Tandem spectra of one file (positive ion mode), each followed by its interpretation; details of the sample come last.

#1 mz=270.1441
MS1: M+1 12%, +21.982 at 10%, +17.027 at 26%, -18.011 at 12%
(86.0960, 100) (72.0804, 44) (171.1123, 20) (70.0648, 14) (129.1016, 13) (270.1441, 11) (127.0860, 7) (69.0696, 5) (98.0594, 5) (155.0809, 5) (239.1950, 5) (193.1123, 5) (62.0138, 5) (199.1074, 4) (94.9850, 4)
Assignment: Fragments: 171.1123 C8H15N2O2+, 129.1016 C6H13N2O+, 127.0860 C6H11N2O+, 86.0960 C5H12N+, 72.0804 C4H10N+, 70.0648 C4H8N+. Best ion formula, uncertain: C12H20N3O4+. RT 186 s. Collision energy 35.

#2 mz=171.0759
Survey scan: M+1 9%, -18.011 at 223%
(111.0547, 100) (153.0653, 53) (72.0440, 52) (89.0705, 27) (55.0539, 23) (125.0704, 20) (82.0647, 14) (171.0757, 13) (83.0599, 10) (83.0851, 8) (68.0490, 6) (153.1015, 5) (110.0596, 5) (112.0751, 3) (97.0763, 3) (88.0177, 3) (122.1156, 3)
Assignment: Assigned ions: 153.0653 C7H9N2O2+, 111.0547 C5H7N2O+, 72.0440 C3H6NO+. Ion formula C7H11N2O3+; adduct and structure open. RT 189 s. Collision energy 35.

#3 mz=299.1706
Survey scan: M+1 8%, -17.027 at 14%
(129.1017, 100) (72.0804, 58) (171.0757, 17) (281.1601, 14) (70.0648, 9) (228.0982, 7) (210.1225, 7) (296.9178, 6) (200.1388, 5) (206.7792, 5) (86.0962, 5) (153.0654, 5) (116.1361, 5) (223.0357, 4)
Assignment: Peaks explained: 281.1601 C13H21N4O3+, 210.1225 C10H16N3O2+, 171.0757 C7H11N2O3+, 129.1017 C6H13N2O+, 72.0804 C4H10N+, 70.0648 C4H8N+. Ion C13H23N4O4+, likely [M+H]+ of C13H22N4O4; structure open. Likely class: Carboxylic acids and derivatives. RT 190 s. Collision energy 35.

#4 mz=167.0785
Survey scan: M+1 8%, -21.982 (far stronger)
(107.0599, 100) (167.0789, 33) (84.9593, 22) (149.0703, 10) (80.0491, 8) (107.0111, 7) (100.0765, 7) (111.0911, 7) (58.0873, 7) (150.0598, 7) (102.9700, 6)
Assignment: Ion C6H12N2NaO2+, likely [M+Na]+ of C6H12N2O2; structure open. Likely class: Carboxylic acids and derivatives. Another ion of the same compound would help confirm this. RT 183 s. Collision energy 35.

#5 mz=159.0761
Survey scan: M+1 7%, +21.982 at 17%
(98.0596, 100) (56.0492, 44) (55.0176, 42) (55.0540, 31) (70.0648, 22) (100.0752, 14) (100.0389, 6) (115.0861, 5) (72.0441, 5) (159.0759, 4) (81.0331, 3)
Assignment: Main product ions: 98.0596 C5H8NO+, 56.0492 C3H6N+. Ion formula C6H11N2O3+; adduct and structure open. RT 188 s. Collision energy 35.

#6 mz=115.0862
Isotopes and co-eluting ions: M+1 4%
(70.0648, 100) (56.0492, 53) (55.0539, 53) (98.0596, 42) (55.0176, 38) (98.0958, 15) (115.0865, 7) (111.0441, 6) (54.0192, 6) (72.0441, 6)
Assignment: Fragment formulas: 70.0648 C4H8N+, 56.0492 C3H6N+, 55.0539 C4H7+. Ion formula C5H11N2O+; adduct and structure open. RT 190 s. Collision energy 35.

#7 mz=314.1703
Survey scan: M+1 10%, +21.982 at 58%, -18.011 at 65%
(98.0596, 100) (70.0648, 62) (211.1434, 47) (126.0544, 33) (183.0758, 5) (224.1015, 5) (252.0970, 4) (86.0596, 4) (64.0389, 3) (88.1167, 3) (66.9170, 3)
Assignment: Peaks explained: 211.1434 C11H19N2O2+, 126.0544 C6H8NO2+, 98.0596 C5H8NO+, 70.0648 C4H8N+. Ion C14H24N3O5+, likely [M+H]+ of C14H23N3O5; structure open. RT 189 s. Collision energy 35.
Possible structures for C14H23N3O5 [M+H]+ (probability): CC(C)CC(NC(=O)C1CCCN1C=O)C(=O)NCC(=O)O (in silico) (0.08); CCC(C)C(NC(=O)C1CCCN1C=O)C(=O)NCC(=O)O (in silico) (0.08); none of these (0.84)

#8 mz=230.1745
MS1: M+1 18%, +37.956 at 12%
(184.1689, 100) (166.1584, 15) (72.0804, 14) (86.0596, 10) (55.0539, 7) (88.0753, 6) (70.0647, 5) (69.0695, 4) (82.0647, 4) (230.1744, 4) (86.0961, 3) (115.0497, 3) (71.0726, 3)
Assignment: Fragments: 184.1689 C11H22NO+, 166.1584 C11H20N+, 88.0753 C4H10NO+, 86.0596 C4H8NO+, 72.0804 C4H10N+, 55.0539 C4H7+. Ion C12H24NO3+, likely [M+H]+ of C12H23NO3; structure open. Likely class: Carboxylic acids and derivatives. RT 188 s. Collision energy 35.

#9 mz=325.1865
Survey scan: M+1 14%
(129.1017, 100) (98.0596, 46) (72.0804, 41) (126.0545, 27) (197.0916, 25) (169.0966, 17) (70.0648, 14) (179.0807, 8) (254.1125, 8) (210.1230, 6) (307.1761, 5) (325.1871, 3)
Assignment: Fragments: 129.1017 C6H13N2O+, 126.0545 C6H8NO2+, 98.0596 C5H8NO+, 72.0804 C4H10N+. Ion C15H25N4O4+, likely [M+H]+ of C15H24N4O4; structure open. Likely class: Carboxylic acids and derivatives. RT 186 s. Collision energy 35.
Possible structures for C15H24N4O4 [M+H]+ (probability): CC(NC(=O)C1CCCN1C=O)C(=O)NCC(=O)N1CCCC1 (in silico) (0.16); none of these (0.84)

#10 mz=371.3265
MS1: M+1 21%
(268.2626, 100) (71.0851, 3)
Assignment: Ion formula C21H43N2O3+; adduct and structure open. RT 183 s. Collision energy 35.

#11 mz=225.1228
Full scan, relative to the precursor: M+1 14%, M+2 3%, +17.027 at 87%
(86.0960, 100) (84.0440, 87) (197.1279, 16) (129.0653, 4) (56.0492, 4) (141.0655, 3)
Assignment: Assigned ions: 197.1279 C10H17N2O2+, 86.0960 C5H12N+, 84.0440 C4H6NO+. Ion formula C11H17N2O3+; adduct and structure open. Likely class: Carboxylic acids and derivatives. RT 181 s. Collision energy 35.
Possible structures (probability): Pyroglutamylleucine, CC(C)CC(NC(=O)C1CCC(=O)N1)C(=O)O as [M+H-H2O]+ (0.14); CC(C)CC1NC(=O)C(CCC(=O)O)NC1=O as [M+H-H2O]+ (0.13); CC(C)CC1NC(=O)C2CC(=O)CN2C1=O as [M+H]+ (in silico) (0.03); none of these (0.70)

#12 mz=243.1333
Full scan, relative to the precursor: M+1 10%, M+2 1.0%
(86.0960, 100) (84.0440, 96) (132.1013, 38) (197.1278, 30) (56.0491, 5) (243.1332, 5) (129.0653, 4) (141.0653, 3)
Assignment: Main product ions: 197.1278 C10H17N2O2+, 132.1013 C6H14NO2+, 86.0960 C5H12N+, 84.0440 C4H6NO+. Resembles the [M+H]+ spectrum of Pyroglutamylvaline (CC(C)C(NC(=O)C1CCC(=O)N1)C(=O)O, m/z 229.1183); the precursor differs by +CH2. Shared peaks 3, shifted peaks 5. Likely C11H18N2O4, observed as [M+H]+. Most simply one more CH2 (methylated form or homolog), position undetermined. Treat the relationship as a lead only. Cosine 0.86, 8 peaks. RT 189 s. Collision energy 35.

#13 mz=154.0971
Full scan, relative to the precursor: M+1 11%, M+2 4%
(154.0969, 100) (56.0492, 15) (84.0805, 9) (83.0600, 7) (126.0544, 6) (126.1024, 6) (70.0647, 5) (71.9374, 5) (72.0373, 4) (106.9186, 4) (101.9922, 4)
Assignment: Peaks explained: 84.0805 C5H10N+, 83.0600 C4H7N2+, 56.0492 C3H6N+. Ion formula C7H12N3O+; adduct and structure open. RT 185 s. Collision energy 35.

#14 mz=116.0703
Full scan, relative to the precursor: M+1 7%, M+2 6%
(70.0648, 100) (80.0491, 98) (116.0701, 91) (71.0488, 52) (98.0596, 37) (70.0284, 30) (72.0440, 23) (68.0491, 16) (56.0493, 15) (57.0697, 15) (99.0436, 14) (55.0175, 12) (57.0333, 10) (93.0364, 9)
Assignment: Main product ions: 98.0596 C5H8NO+, 80.0491 C5H6N+, 72.0440 C3H6NO+, 71.0488 C4H7O+, 70.0648 C4H8N+, 70.0284 C3H4NO+. Ion formula C5H10NO2+; adduct and structure open. RT 182 s. Collision energy 35.

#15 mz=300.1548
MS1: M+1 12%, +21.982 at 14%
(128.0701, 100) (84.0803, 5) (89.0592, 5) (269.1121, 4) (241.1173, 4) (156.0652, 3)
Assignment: Peaks explained: 128.0701 C6H10NO2+, 89.0592 C4H9O2+, 84.0803 C5H10N+. Ion C13H22N3O5+, likely [M+H]+ of C13H21N3O5; structure open. Likely class: Carboxylic acids and derivatives. RT 186 s. Collision energy 35.

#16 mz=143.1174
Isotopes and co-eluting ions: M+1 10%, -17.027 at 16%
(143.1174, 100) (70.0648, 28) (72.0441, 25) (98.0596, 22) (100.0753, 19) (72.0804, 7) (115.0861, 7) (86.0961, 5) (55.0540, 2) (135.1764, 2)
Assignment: Main product ions: 115.0861 C5H11N2O+, 100.0753 C5H10NO+, 98.0596 C5H8NO+, 72.0804 C4H10N+, 72.0441 C3H6NO+, 70.0648 C4H8N+. Ion formula C7H15N2O+; adduct and structure open. RT 179 s. Collision energy 35.

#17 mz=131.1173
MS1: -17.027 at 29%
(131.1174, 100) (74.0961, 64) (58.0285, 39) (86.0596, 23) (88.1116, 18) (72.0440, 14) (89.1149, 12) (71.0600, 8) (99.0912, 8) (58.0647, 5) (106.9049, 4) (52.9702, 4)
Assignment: Assigned ions: 88.1116 C5H14N+, 86.0596 C4H8NO+, 74.0961 C4H12N+, 72.0440 C3H6NO+, 71.0600 C3H7N2+, 58.0285 C2H4NO+. Ion C6H15N2O+, likely [M+H]+ of C6H14N2O; structure open. RT 183 s. Collision energy 35.
Possible structures for C6H14N2O [M+H]+ (probability): methyl N,N-diethylcarbamimidate, CCN(CC)C(=N)OC (0.18); none of these (0.82)

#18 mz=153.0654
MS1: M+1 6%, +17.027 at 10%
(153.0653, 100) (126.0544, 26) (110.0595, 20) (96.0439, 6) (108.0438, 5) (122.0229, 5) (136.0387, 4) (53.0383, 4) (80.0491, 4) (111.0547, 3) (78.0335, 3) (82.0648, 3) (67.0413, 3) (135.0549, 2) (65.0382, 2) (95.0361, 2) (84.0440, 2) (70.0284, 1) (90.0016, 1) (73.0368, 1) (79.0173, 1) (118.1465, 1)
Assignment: Main product ions: 136.0387 C7H6NO2+, 126.0544 C6H8NO2+, 122.0229 C6H4NO2+, 110.0595 C6H8NO+, 108.0438 C6H6NO+, 96.0439 C5H6NO+. Ion formula C7H9N2O2+; adduct and structure open. Likely class: Pyridines and derivatives. RT 186 s. Collision energy 35.

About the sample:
Sample origin: Homo sapiens
Acquired on: Obitrap ID-X Tribrid
Study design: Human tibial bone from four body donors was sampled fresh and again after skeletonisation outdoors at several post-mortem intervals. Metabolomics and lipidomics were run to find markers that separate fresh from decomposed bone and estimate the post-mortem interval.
Method: HILIC, positive ESI, metabolomics
Material: tibial bone
Time: 2-10 days (fresh, pre-placement)
Clinical group: deceased body donor
Decomposition stage: Fresh
Data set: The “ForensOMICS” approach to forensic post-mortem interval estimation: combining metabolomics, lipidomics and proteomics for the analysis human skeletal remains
